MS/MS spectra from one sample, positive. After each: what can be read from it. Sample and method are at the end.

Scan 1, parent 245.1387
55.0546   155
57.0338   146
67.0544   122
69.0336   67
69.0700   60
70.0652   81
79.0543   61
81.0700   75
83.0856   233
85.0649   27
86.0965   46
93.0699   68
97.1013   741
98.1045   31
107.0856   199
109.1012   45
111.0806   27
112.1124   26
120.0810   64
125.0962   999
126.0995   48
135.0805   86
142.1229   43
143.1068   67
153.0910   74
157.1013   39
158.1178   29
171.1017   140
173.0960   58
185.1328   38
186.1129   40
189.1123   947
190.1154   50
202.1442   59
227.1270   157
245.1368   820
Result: Level 3: related to the [M+H]+ ion of Diethyl 2-methyl-3-oxosuccinate, CCOC(=O)C(=O)C(C)C(=O)OCC, with +C3H6 (+42.0470 Da). Formula C12H20O5, [M+H]+. The formula is firmer than the structure. Retention 194 s.
Peak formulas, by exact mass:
- m/z 55.0546 C4H7+
- m/z 57.0338 C3H5O+
- m/z 67.0544 C5H7+
- m/z 69.0336 C4H5O+
- m/z 69.0700 C5H9+
- m/z 79.0543 C6H7+
- m/z 81.0700 C6H9+
- m/z 83.0856 C6H11+
- m/z 93.0699 C7H9+
- m/z 97.1013 C7H13+
- m/z 107.0856 C8H11+
- m/z 109.1012 C8H13+
- m/z 111.0806 C7H11O+
- m/z 125.0962 C8H13O+
- m/z 135.0805 C9H11O+
- m/z 153.0910 C9H13O2+ (C3H8O3 lost)
- m/z 171.1017 C9H15O3+ (C3H6O2 lost)
- m/z 189.1123 C9H17O4+ (C3H4O lost)
- m/z 245.1368 C12H21O5+ precursor

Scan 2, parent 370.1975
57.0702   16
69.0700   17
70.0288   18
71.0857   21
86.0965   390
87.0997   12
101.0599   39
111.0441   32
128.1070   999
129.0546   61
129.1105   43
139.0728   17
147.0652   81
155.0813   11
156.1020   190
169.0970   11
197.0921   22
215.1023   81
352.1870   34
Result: C17H28N3O6+; most likely C17H27N3O6 as [M+H]+. No structure assigned. Class: Carboxylic acids and derivatives. (p = 0.86). Retention 190 s.
Peak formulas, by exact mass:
- m/z 86.0965 C5H12N+
- m/z 128.1070 C7H14NO+
- m/z 129.0546 C6H9O3+
- m/z 147.0652 C6H11O4+
- m/z 156.1020 C8H14NO2+
- m/z 215.1023 C9H15N2O4+

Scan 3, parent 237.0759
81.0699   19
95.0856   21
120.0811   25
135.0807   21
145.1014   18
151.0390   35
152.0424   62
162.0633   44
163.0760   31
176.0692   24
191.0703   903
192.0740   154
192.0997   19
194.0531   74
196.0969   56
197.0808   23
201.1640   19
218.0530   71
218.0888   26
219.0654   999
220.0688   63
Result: C12H13O5+; most likely C12H12O5 as [M+H]+. No structure assigned. (p = 0.90). Retention 187 s.
Peak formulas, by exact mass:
- m/z 191.0703 C11H11O3+ (CH2O2 lost)
- m/z 219.0654 C12H11O4+ (H2O lost)

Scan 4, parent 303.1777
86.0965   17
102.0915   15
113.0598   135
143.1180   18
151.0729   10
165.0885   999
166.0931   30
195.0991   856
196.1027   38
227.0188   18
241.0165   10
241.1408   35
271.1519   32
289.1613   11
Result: The ion is C11H23N6O4+. (p = 0.90). Retention 183 s.
Peak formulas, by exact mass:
- m/z 113.0598 C6H9O2+
- m/z 165.0885 C6H9N6+

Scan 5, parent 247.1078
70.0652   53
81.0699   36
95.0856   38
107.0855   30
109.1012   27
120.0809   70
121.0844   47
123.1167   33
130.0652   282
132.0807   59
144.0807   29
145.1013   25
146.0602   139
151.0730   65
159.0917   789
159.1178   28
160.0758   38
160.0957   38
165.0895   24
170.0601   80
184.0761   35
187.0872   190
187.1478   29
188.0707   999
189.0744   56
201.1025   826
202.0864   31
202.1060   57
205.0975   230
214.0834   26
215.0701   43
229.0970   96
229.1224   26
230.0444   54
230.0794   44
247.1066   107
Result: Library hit: N-Acetyltryptophan; C13H14N2O3; [M+H]+; CC(O)=NC(Cc1c[nH]c2ccccc12)C(=O)O. A positional isomer or stereoisomer could give the same spectrum. Retention 189 s.
Peak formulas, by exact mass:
- m/z 130.0652 C9H8N+ indolylmethyl (quinolinium)
- m/z 132.0807 C9H10N+ (piece *Cc1c[nH]c2ccccc12)
- m/z 144.0807 C10H10N+
- m/z 146.0602 C9H8NO+
- m/z 159.0917 C10H11N2+ tryptophan immonium
- m/z 160.0758 C10H10NO+ (C3H5NO2 lost)
- m/z 170.0601 C11H8NO+ (C2H7NO2 lost)
- m/z 184.0761 C12H10NO+ (CH5NO2 lost)
- m/z 187.0872 C11H11N2O+ (C2H4O2 lost)
- m/z 188.0707 C11H10NO2+ (piece *C(Cc1c[nH]c2ccccc12)C(=O)O)
- m/z 201.1025 C12H13N2O+ (CH2O2 lost)
- m/z 205.0975 C11H13N2O2+ (C2H2O lost)
- m/z 229.0970 C13H13N2O2+ (H2O lost)
- m/z 247.1066 C13H15N2O3+ precursor

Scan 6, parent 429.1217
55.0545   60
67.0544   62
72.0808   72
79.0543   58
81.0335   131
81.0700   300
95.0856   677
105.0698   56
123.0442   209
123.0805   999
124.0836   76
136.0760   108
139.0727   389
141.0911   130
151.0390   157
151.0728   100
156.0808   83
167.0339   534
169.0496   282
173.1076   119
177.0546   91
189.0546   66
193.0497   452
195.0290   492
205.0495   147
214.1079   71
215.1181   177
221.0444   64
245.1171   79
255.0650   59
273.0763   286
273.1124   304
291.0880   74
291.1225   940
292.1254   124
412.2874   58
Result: C19H25O9S+; most likely C19H24O9S as [M+H]+. No structure assigned. (p = 0.97). Retention 193 s.
Peak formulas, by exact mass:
- m/z 55.0545 C4H7+
- m/z 67.0544 C5H7+
- m/z 79.0543 C6H7+
- m/z 81.0335 C5H5O+
- m/z 81.0700 C6H9+
- m/z 95.0856 C7H11+
- m/z 105.0698 C8H9+
- m/z 123.0442 C7H7O2+
- m/z 123.0805 C8H11O+
- m/z 141.0911 C8H13O2+
- m/z 151.0390 C8H7O3+
- m/z 167.0339 C8H7O4+
- m/z 169.0496 C8H9O4+
- m/z 177.0546 C10H9O3+
- m/z 189.0546 C11H9O3+
- m/z 193.0497 C10H9O4+
- m/z 195.0290 C9H7O5+
- m/z 205.0495 C11H9O4+
- m/z 221.0444 C11H9O5+
- m/z 245.1171 C15H17O3+
- m/z 273.0763 C15H13O5+
- m/z 273.1124 C16H17O4+
- m/z 291.1225 C16H19O5+

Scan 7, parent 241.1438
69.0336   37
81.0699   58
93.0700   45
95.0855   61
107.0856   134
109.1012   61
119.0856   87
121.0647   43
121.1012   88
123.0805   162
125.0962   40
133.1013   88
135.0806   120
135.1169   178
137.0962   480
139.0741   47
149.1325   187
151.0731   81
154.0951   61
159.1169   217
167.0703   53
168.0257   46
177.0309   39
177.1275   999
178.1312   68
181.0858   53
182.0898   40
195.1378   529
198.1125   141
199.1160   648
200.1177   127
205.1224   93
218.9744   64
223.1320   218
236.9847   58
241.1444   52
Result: C13H21O4+; most likely C13H20O4 as [M+H]+. No structure assigned. (p = 0.98). Retention 190 s.
Peak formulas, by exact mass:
- m/z 81.0699 C6H9+
- m/z 93.0700 C7H9+
- m/z 95.0855 C7H11+
- m/z 107.0856 C8H11+
- m/z 109.1012 C8H13+
- m/z 119.0856 C9H11+
- m/z 121.0647 C8H9O+
- m/z 123.0805 C8H11O+
- m/z 125.0962 C8H13O+
- m/z 135.0806 C9H11O+
- m/z 135.1169 C10H15+
- m/z 137.0962 C9H13O+
- m/z 149.1325 C11H17+ (C2H4O4 lost)
- m/z 159.1169 C12H15+ (CH6O4 lost)
- m/z 167.0703 C9H11O3+ (C4H10O lost)
- m/z 177.1275 C12H17O+ (CH2O2 + H2O lost)
- m/z 181.0858 C10H13O3+ (C3H8O lost)
- m/z 195.1378 C12H19O2+ (CH2O2 lost)
- m/z 205.1224 C13H17O2+ (2 H2O lost)
- m/z 241.1444 C13H21O4+ precursor

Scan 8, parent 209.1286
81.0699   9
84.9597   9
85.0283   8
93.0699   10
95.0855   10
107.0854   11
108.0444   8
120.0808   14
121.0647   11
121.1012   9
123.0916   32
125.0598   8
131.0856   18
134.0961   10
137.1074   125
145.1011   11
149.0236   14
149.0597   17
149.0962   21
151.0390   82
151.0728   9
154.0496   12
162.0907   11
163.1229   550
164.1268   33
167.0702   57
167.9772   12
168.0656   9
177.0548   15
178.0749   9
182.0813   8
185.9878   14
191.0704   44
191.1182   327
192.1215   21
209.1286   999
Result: The ion is C11H17N2O2+. (p = 0.98). Retention 193 s.
Peak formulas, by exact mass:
- m/z 123.0916 C7H11N2+ (C4H6O2 lost)
- m/z 137.1074 C8H13N2+ (C3H4O2 lost)
- m/z 163.1229 C10H15N2+ (CH2O2 lost)
- m/z 191.1182 C11H15N2O+ (H2O lost)
- m/z 209.1286 C11H17N2O2+ precursor

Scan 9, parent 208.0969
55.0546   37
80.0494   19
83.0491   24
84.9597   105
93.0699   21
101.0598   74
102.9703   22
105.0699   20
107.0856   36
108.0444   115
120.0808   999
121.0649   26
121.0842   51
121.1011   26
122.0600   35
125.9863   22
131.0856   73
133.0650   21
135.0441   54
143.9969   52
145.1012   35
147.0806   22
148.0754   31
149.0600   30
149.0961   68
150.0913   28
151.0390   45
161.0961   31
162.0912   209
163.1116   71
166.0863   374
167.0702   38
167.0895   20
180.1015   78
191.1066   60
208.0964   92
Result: Formula C11H13NO3, ion [M+H]+. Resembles N-acetylphenylalanine (CC(=O)NC(Cc1ccccc1)C(=O)O) but not peak for peak; possibly an isomer. Retention 177 s.
Peak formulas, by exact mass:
- m/z 120.0808 C8H10N+ (C3H4O3 lost)
- m/z 149.0600 C9H9O2+ (C2H5NO lost)
- m/z 162.0912 C10H12NO+ (CH2O2 lost)
- m/z 166.0863 C9H12NO2+ (C2H2O lost)
- m/z 208.0964 C11H14NO3+ precursor

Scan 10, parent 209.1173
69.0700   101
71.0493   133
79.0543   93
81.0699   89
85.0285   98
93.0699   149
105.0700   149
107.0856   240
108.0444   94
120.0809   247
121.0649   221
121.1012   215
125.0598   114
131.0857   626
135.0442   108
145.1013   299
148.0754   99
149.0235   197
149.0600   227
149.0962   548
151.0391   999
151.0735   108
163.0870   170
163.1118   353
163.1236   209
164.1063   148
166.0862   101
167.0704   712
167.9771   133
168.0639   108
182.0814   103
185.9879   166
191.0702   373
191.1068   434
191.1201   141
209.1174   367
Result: The ion is best explained as C12H17O3+. Retention 189 s.
Peak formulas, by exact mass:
- m/z 69.0700 C5H9+
- m/z 71.0493 C4H7O+
- m/z 79.0543 C6H7+
- m/z 81.0699 C6H9+
- m/z 85.0285 C4H5O2+
- m/z 93.0699 C7H9+
- m/z 105.0700 C8H9+
- m/z 107.0856 C8H11+
- m/z 121.0649 C8H9O+ (C4H8O2 lost)
- m/z 125.0598 C7H9O2+ (C5H8O lost)
- m/z 131.0857 C10H11+ (C2H6O3 lost)
- m/z 135.0442 C8H7O2+ (C4H10O lost)
- m/z 145.1013 C11H13+ (CH2O2 + H2O lost)
- m/z 149.0600 C9H9O2+ (C3H8O lost)
- m/z 149.0962 C10H13O+ (C2H4O2 lost)
- m/z 151.0391 C8H7O3+ (C4H10 lost)
- m/z 163.1118 C11H15O+ (CH2O2 lost)
- m/z 167.0704 C9H11O3+ (C3H6 lost)
- m/z 191.1068 C12H15O2+ (H2O lost)
- m/z 209.1174 C12H17O3+ precursor

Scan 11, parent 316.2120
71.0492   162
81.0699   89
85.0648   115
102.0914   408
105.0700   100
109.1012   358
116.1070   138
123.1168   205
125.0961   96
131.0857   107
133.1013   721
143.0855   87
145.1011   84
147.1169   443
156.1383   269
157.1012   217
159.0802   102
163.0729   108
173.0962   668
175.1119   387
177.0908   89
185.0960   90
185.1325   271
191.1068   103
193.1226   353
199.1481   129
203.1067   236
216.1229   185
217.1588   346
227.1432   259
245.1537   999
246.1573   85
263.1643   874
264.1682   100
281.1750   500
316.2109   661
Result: The ion is C16H30NO5+. (p = 0.98). Retention 191 s.
Peak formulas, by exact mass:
- m/z 71.0492 C4H7O+
- m/z 81.0699 C6H9+
- m/z 85.0648 C5H9O+
- m/z 105.0700 C8H9+
- m/z 109.1012 C8H13+
- m/z 125.0961 C8H13O+
- m/z 131.0857 C10H11+
- m/z 143.0855 C11H11+
- m/z 145.1011 C11H13+
- m/z 147.1169 C11H15+
- m/z 156.1383 C9H18NO+
- m/z 157.1012 C12H13+
- m/z 159.0802 C11H11O+
- m/z 173.0962 C12H13O+
- m/z 185.0960 C13H13O+
- m/z 185.1325 C14H17+
- m/z 199.1481 C15H19+
- m/z 203.1067 C13H15O2+
- m/z 216.1229 C10H18NO4+
- m/z 217.1588 C15H21O+ (CH9NO4 lost)
- m/z 227.1432 C16H19O+ (H11NO4 lost)
- m/z 245.1537 C16H21O2+ (H9NO3 lost)
- m/z 263.1643 C16H23O3+ (2 H2O + NH3 lost)
- m/z 281.1750 C16H25O4+ (H2O + NH3 lost)
- m/z 316.2109 C16H30NO5+ precursor

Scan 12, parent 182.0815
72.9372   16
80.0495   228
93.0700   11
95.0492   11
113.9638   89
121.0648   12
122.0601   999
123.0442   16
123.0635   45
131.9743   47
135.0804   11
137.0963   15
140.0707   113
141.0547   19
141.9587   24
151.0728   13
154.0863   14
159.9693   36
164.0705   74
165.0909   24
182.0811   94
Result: C9H12NO3+; most likely C9H11NO3 as [M+H]+. No structure assigned. (p = 0.99). Retention 183 s.
Peak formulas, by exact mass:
- m/z 80.0495 C5H6N+
- m/z 122.0601 C7H8NO+ (C2H4O2 lost)
- m/z 140.0707 C7H10NO2+ (C2H2O lost)
- m/z 164.0705 C9H10NO2+ (H2O lost)
- m/z 182.0811 C9H12NO3+ precursor

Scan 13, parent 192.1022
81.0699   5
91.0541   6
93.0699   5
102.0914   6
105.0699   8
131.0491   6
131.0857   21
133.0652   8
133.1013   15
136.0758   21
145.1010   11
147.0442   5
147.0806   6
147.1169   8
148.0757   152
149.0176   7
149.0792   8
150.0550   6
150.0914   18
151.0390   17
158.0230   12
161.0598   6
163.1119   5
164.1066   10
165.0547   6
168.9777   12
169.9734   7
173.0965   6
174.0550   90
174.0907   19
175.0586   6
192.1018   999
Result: The ion is C11H14NO2+. (p = 1.00). Retention 181 s.
Peak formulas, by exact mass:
- m/z 105.0699 C8H9+ (C3H5NO2 lost)
- m/z 131.0491 C9H7O+ (C2H7NO lost)
- m/z 131.0857 C10H11+ (CH3NO2 lost)
- m/z 133.0652 C9H9O+ (C2H5NO lost)
- m/z 136.0758 C8H10NO+ (C3H4O lost)
- m/z 148.0757 C9H10NO+ (C2H4O lost)
- m/z 150.0914 C9H12NO+ (C2H2O lost)
- m/z 164.1066 C10H14NO+ (CO lost)
- m/z 174.0907 C11H12NO+ (H2O lost)
- m/z 192.1018 C11H14NO2+ precursor

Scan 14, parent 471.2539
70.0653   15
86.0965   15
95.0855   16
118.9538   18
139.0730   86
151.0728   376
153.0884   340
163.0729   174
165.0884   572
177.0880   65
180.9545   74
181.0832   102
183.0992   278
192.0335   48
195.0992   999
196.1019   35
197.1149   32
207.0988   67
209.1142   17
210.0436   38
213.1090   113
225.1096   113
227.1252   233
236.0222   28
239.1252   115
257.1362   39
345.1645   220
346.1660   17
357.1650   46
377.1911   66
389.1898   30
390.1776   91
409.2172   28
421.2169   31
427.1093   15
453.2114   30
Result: No confident match or formula. Retention 186 s.

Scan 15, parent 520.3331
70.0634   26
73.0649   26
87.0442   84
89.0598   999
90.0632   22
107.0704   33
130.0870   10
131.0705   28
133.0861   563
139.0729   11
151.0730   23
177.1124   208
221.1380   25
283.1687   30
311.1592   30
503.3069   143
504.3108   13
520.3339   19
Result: [M+NH4]+ of undecaethylene glycol (C22H46O12); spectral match. OCCOCCOCCOCCOCCOCCOCCOCCOCCOCCOCCO. Retention 188 s.
Peak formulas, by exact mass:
- m/z 73.0649 C4H9O+
- m/z 87.0442 C4H7O2+
- m/z 89.0598 C4H9O2+ (piece *CCOCCO)
- m/z 131.0705 C6H11O3+
- m/z 177.1124 C8H17O4+ (piece *CCOCCOCCOCCO)
- m/z 221.1380 C10H21O5+ (piece *CCOCCOCCOCCOCCO)
- m/z 503.3069 C22H47O12+ (NH3 lost)
- m/z 520.3339 C22H50NO12+ precursor

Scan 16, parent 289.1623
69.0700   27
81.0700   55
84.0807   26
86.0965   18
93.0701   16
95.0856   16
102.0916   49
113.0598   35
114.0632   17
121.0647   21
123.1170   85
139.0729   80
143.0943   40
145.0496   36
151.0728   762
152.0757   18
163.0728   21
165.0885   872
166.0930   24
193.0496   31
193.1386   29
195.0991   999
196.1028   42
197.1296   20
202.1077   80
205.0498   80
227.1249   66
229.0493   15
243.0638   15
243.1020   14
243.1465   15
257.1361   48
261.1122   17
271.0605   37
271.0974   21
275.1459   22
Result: C10H21N6O4+; most likely C10H20N6O4 as [M+H]+. No structure assigned. Class: Organooxygen compounds. (p = 0.92). Retention 184 s.
Peak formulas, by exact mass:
- m/z 81.0700 C6H9+
- m/z 102.0916 C5H12NO+
- m/z 195.0991 C7H11N6O+ (C3H10O3 lost)
- m/z 227.1249 C8H15N6O2+ (C2H6O2 lost)
- m/z 257.1361 C9H17N6O3+ (CH4O lost)
Ranked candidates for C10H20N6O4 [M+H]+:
- COCN(CO)c1nc(N)nc(N(COC)COC)n1: 50%
- COCNc1nc(NCOC)nc(N(CO)COC)n1: 13%
- other: 37%

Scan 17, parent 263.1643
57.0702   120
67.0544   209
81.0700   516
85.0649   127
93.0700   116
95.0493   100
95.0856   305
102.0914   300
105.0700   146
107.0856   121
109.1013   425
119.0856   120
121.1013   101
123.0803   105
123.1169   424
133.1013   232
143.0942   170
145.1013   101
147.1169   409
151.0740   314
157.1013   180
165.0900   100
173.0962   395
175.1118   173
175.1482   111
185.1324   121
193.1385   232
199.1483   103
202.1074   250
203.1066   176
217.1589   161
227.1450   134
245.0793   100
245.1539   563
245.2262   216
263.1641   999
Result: The ion is C16H23O3+. (p = 1.00). Retention 192 s.
Peak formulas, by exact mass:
- m/z 57.0702 C4H9+
- m/z 67.0544 C5H7+
- m/z 81.0700 C6H9+
- m/z 85.0649 C5H9O+
- m/z 93.0700 C7H9+
- m/z 95.0493 C6H7O+
- m/z 95.0856 C7H11+
- m/z 105.0700 C8H9+
- m/z 107.0856 C8H11+
- m/z 109.1013 C8H13+
- m/z 119.0856 C9H11+
- m/z 123.0803 C8H11O+
- m/z 145.1013 C11H13+
- m/z 147.1169 C11H15+
- m/z 157.1013 C12H13+
- m/z 173.0962 C12H13O+ (C4H10O2 lost)
- m/z 175.1118 C12H15O+ (C4H8O2 lost)
- m/z 175.1482 C13H19+ (C3H4O3 lost)
- m/z 185.1324 C14H17+ (C2H6O3 lost)
- m/z 199.1483 C15H19+ (CH2O2 + H2O lost)
- m/z 203.1066 C13H15O2+ (C3H8O lost)
- m/z 217.1589 C15H21O+ (CH2O2 lost)
- m/z 245.1539 C16H21O2+ (H2O lost)
- m/z 263.1641 C16H23O3+ precursor

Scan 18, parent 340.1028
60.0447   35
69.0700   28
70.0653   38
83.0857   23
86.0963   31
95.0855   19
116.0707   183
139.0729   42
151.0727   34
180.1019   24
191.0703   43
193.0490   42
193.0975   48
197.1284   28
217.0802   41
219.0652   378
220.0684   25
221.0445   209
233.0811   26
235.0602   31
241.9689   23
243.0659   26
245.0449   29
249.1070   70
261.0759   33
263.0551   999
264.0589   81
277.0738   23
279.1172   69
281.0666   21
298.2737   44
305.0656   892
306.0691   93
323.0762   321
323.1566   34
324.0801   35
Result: C15H18NO8+; most likely C15H14O8 as [M+NH4]+. No structure assigned. (p = 0.98). Retention 178 s.
Peak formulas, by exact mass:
- m/z 191.0703 C11H11O3+
- m/z 193.0490 C10H9O4+
- m/z 219.0652 C12H11O4+
- m/z 221.0445 C11H9O5+
- m/z 263.0551 C13H11O6+ (C2H7NO2 lost)
- m/z 305.0656 C15H13O7+ (H2O + NH3 lost)
- m/z 323.0762 C15H15O8+ (NH3 lost)

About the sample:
Sample origin: Alternaria
Mass spectrometer: Q Exactive
Run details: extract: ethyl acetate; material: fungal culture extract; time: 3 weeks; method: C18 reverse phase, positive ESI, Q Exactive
Data set: Chemical and Genetic Fungal Diversity
Repository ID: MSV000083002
